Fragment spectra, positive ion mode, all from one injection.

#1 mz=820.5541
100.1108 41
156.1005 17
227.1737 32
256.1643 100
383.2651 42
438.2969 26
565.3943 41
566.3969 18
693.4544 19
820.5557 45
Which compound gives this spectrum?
No confident match or formula. Retention time: 309 s.

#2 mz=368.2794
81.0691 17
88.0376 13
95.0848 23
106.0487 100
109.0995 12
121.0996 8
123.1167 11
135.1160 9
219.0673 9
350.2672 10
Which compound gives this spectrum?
The ion is C21H38NO4+. Class: Carboxylic acids and derivatives. Retention time: 318 s.
Fragment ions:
- 350.2672 = C21H36NO3+ loss of H2O
- 135.1160 = C10H15+
- 123.1167 = C9H15+
- 121.0996 = C9H13+
- 109.0995 = C8H13+
- 106.0487 = C3H8NO3+
- 95.0848 = C7H11+
- 88.0376 = C3H6NO2+
- 81.0691 = C6H9+

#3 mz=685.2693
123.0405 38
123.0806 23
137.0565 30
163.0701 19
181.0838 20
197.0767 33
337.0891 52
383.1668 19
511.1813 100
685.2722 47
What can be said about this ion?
Formula C36H39F3N2O8 ([M+H]+), rings plus double bonds: 17. No structure assigned. Retention time: 319 s.
Fragment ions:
- 685.2722 = C36H40F3N2O8+ (precursor)
- 137.0565 = C6H8F3+

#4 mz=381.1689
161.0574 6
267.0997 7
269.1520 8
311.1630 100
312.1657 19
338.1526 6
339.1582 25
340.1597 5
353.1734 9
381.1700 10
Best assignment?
Ion C23H25O5+, likely [M+H]+ of C23H24O5; structure open. Retention time: 325 s.
Fragment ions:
- 381.1700 = C23H25O5+ (precursor)
- 353.1734 = C22H25O4+ loss of CO
- 339.1582 = C21H23O4+ loss of C2H2O
- 311.1630 = C20H23O3+ loss of C3H2O2
- 269.1520 = C18H21O2+
- 267.0997 = C17H15O3+
- 161.0574 = C10H9O2+
Candidates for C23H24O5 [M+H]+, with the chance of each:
- rotiorin, CCC(C)C=C(C)C=CC1=CC2=CC3=C(C(C)=O)C(=O)OC3(C)C(=O)C2=CO1 0.35
- CCC(C)C=C(C)C=CC1=CC2=CC(=O)C3(C)OC(=O)C(C(C)=O)=C3C2=CO1 0.20
- other 0.45

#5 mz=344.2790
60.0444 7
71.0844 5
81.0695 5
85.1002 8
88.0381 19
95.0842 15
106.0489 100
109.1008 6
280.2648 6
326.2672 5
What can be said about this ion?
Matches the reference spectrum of Ser-C16:0. Formula C19H37NO4, ion [M+H]+, structure CCCCCCCCCCCCCCCC(=O)NC(CO)C(=O)O. Chain isomers are possible. Retention time: 330 s.
Fragment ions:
- 326.2672 = C19H36NO3+ loss of H2O
- 109.1008 = C8H13+
- 106.0489 = C3H8NO3+
- 95.0842 = C7H11+
- 88.0381 = C3H6NO2+
- 85.1002 = C6H13+
- 81.0695 = C6H9+

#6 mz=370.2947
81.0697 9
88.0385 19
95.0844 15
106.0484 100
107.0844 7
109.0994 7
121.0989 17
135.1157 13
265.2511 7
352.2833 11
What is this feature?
The ion is C21H40NO4+. Class: Carboxylic acids and derivatives. Retention time: 335 s.
Fragment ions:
- 352.2833 = C21H38NO3+ loss of H2O
- 265.2511 = C18H33O+
- 135.1157 = C10H15+
- 121.0989 = C9H13+
- 109.0994 = C8H13+
- 107.0844 = C8H11+
- 106.0484 = C3H8NO3+
- 95.0844 = C7H11+
- 88.0385 = C3H6NO2+
- 81.0697 = C6H9+

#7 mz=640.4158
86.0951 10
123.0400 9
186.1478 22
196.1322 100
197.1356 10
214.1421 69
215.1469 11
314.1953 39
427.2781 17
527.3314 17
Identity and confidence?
[M+H]+ of C33H57N3O9. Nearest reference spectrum Enniatin B, CC(C)C1OC(=O)C(C(C)C)N(C)C(=O)C(C(C)C)OC(=O)C(C(C)C)N(C)C(=O)C(C(C)C)OC(=O)C(C(C)C)N(C)C1=O; the fit is partial, so an isomer is as likely. (Organic acids and derivatives > Peptidomimetics). Retention time: 335 s.
Fragment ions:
- 427.2781 = C22H39N2O6+
- 314.1953 = C16H28NO5+
- 214.1421 = C11H20NO3+
- 196.1322 = C11H18NO2+
- 186.1478 = C10H20NO2+
- 86.0951 = C5H12N+

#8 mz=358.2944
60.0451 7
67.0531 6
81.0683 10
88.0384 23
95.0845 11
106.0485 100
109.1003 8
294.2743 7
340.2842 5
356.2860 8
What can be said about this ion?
The ion is C20H40NO4+. Retention time: 342 s.
Fragment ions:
- 340.2842 = C20H38NO3+ loss of H2O
- 294.2743 = C19H36NO+ loss of CH2O2 + H2O
- 109.1003 = C8H13+
- 106.0485 = C3H8NO3+
- 95.0845 = C7H11+
- 88.0384 = C3H6NO2+
- 81.0683 = C6H9+
- 67.0531 = C5H7+
- 60.0451 = C2H6NO+

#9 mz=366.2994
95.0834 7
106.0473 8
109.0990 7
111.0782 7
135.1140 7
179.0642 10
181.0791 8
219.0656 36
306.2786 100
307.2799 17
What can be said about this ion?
The ion is C22H40NO3+. Retention time: 354 s.
Fragment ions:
- 306.2786 = C20H36NO+ loss of C2H4O2
- 111.0782 = C7H11O+
- 109.0990 = C8H13+
- 95.0834 = C7H11+

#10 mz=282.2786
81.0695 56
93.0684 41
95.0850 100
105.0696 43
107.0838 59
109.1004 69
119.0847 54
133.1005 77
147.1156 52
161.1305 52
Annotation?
The ion is C18H36NO+. Retention time: 362 s.
Fragment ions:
- 147.1156 = C11H15+
- 133.1005 = C10H13+
- 119.0847 = C9H11+
- 109.1004 = C8H13+
- 107.0838 = C8H11+
- 105.0696 = C8H9+
- 95.0850 = C7H11+
- 93.0684 = C7H9+
- 81.0695 = C6H9+

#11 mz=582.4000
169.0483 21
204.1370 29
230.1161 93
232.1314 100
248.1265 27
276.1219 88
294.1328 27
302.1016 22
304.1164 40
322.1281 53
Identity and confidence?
Unknown. Retention time: 378 s.

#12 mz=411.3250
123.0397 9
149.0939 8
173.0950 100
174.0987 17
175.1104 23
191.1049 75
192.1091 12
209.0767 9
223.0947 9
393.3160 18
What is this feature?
The ion is C28H43O2+. Class: Steroids and steroid derivatives. Retention time: 381 s.
Fragment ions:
- 191.1049 = C12H15O2+
- 175.1104 = C12H15O+
- 173.0950 = C12H13O+
- 149.0939 = C10H13O+

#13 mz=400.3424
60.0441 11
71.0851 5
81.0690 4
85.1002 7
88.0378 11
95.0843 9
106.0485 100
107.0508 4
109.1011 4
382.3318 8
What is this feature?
[M+H]+ of C23H45NO4; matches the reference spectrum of CCCCCCCCCCCCCCCCCCCC(=O)NC(CO)C(=O)O. Chain, branch and double-bond positions are not determined. Retention time: 381 s.
Fragment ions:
- 109.1011 = C8H13+
- 106.0485 = C3H8NO3+
- 95.0843 = C7H11+
- 88.0378 = C3H6NO2+
- 85.1002 = C6H13+
- 81.0690 = C6H9+

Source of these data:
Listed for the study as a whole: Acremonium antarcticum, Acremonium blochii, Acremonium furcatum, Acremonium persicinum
Acquired on: impact HD
Preparation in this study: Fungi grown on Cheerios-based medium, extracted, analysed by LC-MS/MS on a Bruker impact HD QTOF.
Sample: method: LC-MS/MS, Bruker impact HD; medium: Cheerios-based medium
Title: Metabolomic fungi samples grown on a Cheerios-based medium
